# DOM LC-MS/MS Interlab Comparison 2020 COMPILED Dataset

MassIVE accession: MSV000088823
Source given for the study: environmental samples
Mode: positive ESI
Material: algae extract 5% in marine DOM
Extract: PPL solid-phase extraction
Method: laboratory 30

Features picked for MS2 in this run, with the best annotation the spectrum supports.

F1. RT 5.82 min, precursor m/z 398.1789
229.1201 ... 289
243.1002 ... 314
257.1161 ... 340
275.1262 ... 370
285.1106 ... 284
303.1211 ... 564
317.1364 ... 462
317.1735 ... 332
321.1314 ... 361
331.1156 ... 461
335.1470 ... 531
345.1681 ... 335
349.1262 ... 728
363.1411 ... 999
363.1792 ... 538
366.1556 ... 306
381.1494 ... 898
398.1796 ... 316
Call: Ion C19H28NO8+, likely [M+NH4]+ of C19H24O8; structure open. (p = 0.97).
Peak formulas, by exact mass: 398.1796 precursor | 363.1411 C19H23O7+ loss of H2O + NH3 | 349.1262 C18H21O7+ loss of CH7NO | 335.1470 C18H23O6+ loss of CH5NO2 | 331.1156 C18H19O6+ loss of CH9NO2 | 321.1314 C17H21O6+ loss of C2H7NO2 | 317.1364 C18H21O5+ loss of CH7NO3 | 303.1211 C17H19O5+ loss of C2H9NO3 | 285.1106 C17H17O4+ | 275.1262 C16H19O4+ | 257.1161 C16H17O3+ | 229.1201 C15H17O2+

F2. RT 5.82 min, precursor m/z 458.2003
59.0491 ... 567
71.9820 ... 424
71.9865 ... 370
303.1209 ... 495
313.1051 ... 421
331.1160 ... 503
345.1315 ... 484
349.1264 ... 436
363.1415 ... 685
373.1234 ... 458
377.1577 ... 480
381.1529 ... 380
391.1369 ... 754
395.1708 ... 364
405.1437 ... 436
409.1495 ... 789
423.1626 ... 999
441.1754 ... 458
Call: Ion C21H32NO10+, likely [M+NH4]+ of C21H28O10; structure open. (p = 0.93).
Peak formulas, by exact mass: 423.1626 C21H27O9+ loss of H2O + NH3 | 391.1369 C20H23O8+ loss of CH9NO2 | 381.1529 C19H25O8+ loss of C2H7NO2 | 377.1577 C20H25O7+ loss of CH7NO3 | 363.1415 C19H23O7+ loss of C2H9NO3 | 349.1264 C18H21O7+ | 345.1315 C19H21O6+ | 331.1160 C18H19O6+ | 313.1051 C18H17O5+ | 59.0491 C3H7O+

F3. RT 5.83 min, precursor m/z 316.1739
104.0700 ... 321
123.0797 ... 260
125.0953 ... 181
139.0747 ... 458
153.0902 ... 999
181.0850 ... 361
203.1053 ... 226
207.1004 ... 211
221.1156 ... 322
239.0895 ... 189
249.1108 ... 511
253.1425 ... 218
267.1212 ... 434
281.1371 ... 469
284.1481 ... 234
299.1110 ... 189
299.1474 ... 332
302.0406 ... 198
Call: Ion formula C15H26NO6+; adduct and structure open. (p = 1.00).
Peak formulas, by exact mass: 299.1474 C15H23O6+ loss of NH3 | 284.1481 C14H22NO5+ loss of CH4O | 281.1371 C15H21O5+ loss of H2O + NH3 | 267.1212 C14H19O5+ loss of CH7NO | 253.1425 C14H21O4+ loss of CH5NO2 | 249.1108 C14H17O4+ loss of CH9NO2 | 239.0895 C12H15O5+ loss of C3H11NO | 221.1156 C13H17O3+ loss of C2H9NO3 | 207.1004 C12H15O3+ | 203.1053 C13H15O2+ | 181.0850 C10H13O3+ | 153.0902 C9H13O2+ | 139.0747 C8H11O2+ | 125.0953 C8H13O+ | 123.0797 C8H11O+

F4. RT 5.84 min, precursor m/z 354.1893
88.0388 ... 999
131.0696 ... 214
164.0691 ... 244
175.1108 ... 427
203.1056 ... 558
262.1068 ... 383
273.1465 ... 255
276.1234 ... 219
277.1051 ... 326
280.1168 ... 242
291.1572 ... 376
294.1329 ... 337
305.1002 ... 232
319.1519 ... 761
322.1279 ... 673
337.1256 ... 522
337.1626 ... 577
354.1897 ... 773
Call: Ion formula C18H28NO6+; adduct and structure open. (p = 0.97).
Peak formulas, by exact mass: 354.1897 precursor | 337.1626 C18H25O6+ loss of NH3 | 319.1519 C18H23O5+ loss of H2O + NH3 | 294.1329 C15H20NO5+ loss of C3H8O | 291.1572 C17H23O4+ loss of CH5NO2 | 280.1168 C14H18NO5+ loss of C4H10O | 277.1051 C15H17O5+ loss of C3H11NO | 273.1465 C17H21O3+ loss of CH7NO3 | 203.1056 C13H15O2+ | 175.1108 C12H15O+ | 164.0691 C9H10NO2+ | 131.0696 C6H11O3+

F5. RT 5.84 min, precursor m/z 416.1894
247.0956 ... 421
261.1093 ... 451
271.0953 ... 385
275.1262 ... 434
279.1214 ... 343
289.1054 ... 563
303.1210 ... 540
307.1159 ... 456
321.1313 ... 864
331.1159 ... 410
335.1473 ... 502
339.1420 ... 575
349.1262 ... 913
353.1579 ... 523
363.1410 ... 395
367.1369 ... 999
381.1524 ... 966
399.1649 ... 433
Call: Ion C19H30NO9+, likely [M+NH4]+ of C19H26O9; structure open. (p = 0.95).
Peak formulas, by exact mass: 381.1524 C19H25O8+ loss of H2O + NH3 | 367.1369 C18H23O8+ loss of CH7NO | 363.1410 C19H23O7+ loss of 2 H2O + NH3 | 353.1579 C18H25O7+ loss of CH5NO2 | 349.1262 C18H21O7+ loss of CH9NO2 | 339.1420 C17H23O7+ loss of C2H7NO2 | 335.1473 C18H23O6+ loss of CH7NO3 | 331.1159 C18H19O6+ loss of CH11NO3 | 321.1313 C17H21O6+ loss of C2H9NO3 | 307.1159 C16H19O6+ | 303.1210 C17H19O5+ | 289.1054 C16H17O5+ | 279.1214 C15H19O5+ | 275.1262 C16H19O4+ | 271.0953 C16H15O4+
